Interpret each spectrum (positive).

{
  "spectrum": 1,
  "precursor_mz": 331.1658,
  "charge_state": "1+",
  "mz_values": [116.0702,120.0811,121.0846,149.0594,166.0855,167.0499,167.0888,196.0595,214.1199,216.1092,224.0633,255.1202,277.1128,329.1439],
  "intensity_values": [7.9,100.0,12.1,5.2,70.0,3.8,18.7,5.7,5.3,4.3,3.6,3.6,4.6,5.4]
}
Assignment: Ion formula C18H23N2O4+; adduct and structure open. Class: Carboxylic acids and derivatives. Retention time: 40 s.
Annotated peaks: m/z 196.0595 C9H10NO4+; m/z 166.0855 C9H12NO2+; m/z 149.0594 C9H9O2+; m/z 120.0811 C8H10N+; m/z 116.0702 C5H10NO2+

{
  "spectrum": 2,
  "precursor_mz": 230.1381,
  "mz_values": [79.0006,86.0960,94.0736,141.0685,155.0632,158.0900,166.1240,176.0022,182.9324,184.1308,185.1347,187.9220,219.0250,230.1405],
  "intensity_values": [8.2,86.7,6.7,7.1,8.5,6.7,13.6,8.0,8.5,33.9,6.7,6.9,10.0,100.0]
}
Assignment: No annotation. Retention time: 77 s.

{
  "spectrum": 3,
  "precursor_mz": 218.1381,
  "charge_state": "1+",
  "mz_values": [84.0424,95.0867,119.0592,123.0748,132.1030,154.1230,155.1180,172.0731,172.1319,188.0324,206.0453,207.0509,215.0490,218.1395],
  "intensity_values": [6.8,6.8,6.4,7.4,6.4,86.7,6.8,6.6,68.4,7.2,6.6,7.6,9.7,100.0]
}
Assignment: Ion formula C10H20NO4+; adduct and structure open. Class: Carboxylic acids and derivatives. Retention time: 111 s.
Annotated peaks: m/z 218.1395 C10H20NO4+ precursor; m/z 172.1319 C9H18NO2+; m/z 154.1230 C9H16NO+

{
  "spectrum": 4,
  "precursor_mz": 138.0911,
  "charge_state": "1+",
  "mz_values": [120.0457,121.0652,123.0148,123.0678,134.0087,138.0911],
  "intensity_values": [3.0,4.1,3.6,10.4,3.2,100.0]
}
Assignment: Likely formula C8H11NO ([M+H]+, ion C8H12NO+). Retention time: 145 s.
Chance of each structure for C8H11NO [M+H]+: 2-Methoxy-5-methylaniline, COc1ccc(C)cc1N 41%; 4-hydroxy-2,6-dimethylaniline, Cc1cc(O)cc(C)c1N 12%; 4-Dimethylaminophenol, CN(C)c1ccc(O)cc1 8%; other 39%
Annotated peaks: m/z 138.0911 C8H12NO+ precursor; m/z 123.0678 C7H9NO+•; m/z 121.0652 C8H9O+

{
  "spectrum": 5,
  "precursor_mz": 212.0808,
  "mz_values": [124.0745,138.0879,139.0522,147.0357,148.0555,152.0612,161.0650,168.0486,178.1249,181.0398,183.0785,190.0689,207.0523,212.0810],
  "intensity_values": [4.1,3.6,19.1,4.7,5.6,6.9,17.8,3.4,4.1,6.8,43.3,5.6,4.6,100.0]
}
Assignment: Not annotated. Retention time: 149 s.

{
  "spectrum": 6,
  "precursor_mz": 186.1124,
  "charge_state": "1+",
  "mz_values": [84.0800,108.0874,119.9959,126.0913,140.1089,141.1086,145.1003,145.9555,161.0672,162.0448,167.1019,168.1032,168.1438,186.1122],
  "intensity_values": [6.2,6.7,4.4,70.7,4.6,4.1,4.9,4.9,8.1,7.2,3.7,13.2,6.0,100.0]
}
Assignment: Likely formula C9H15NO3 ([M+H]+, ion C9H16NO3+). Retention time: 159 s.
Annotated peaks: m/z 186.1122 C9H16NO3+ precursor; m/z 126.0913 C7H12NO+; m/z 84.0800 C5H10N+

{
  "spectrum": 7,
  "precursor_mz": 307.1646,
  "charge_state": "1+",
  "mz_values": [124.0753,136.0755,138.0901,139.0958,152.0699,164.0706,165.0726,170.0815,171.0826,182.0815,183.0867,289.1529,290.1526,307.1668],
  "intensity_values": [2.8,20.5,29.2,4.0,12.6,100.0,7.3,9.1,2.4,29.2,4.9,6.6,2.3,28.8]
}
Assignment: Ion formula C16H23N2O4+; adduct and structure open. Retention time: 173 s.
Annotated peaks: m/z 289.1529 C16H21N2O3+; m/z 182.0815 C9H12NO3+; m/z 170.0815 C8H12NO3+; m/z 164.0706 C9H10NO2+; m/z 152.0699 C8H10NO2+; m/z 138.0901 C8H12NO+; m/z 136.0755 C8H10NO+

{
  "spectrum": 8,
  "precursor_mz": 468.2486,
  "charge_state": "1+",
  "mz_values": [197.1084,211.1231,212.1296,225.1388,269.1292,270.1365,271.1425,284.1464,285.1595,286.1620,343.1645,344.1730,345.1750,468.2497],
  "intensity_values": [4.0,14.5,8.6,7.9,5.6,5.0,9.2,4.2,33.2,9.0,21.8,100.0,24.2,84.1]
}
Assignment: Ion formula C26H34N3O5+; adduct and structure open. Possibly formed in the source. Retention time: 205 s.
Annotated peaks: m/z 468.2497 C26H34N3O5+ precursor; m/z 344.1730 C19H24N2O4+•; m/z 343.1645 C19H23N2O4+; m/z 285.1595 C17H21N2O2+; m/z 271.1425 C16H19N2O2+; m/z 225.1388 C15H17N2+; m/z 211.1231 C14H15N2+

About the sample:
Source: Homo sapiens
MS platform: maXis
Study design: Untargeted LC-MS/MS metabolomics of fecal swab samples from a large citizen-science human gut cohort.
Material: feces
Extract: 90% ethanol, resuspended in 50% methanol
Study: AmericanGut3K dataset
MassIVE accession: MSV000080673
